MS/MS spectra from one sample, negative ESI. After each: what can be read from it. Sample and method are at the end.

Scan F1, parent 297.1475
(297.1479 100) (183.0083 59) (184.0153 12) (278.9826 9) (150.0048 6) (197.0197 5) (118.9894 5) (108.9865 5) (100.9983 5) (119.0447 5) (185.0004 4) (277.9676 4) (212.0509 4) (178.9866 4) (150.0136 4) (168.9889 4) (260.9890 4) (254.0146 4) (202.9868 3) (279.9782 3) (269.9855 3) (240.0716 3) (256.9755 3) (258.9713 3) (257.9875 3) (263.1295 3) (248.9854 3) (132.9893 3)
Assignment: Composition C19H21O3-; not identified further. Confidence 0.94. Eluted at 21.0 min. Collision energy 21.

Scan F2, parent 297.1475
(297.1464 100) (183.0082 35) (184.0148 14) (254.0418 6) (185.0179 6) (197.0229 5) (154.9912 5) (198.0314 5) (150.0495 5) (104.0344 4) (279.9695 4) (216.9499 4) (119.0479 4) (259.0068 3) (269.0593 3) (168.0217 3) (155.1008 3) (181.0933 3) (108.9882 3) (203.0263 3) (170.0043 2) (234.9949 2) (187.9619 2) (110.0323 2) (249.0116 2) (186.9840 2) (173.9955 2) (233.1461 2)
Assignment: Composition C19H21O3-; not identified further. Confidence 0.94. Eluted at 22.6 min. Collision energy 21.

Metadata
Species: Homo sapiens
Acquired on: Agilent 6550 QTOF
Material: follicular fluid
Method: HILIC negative mode
Sample: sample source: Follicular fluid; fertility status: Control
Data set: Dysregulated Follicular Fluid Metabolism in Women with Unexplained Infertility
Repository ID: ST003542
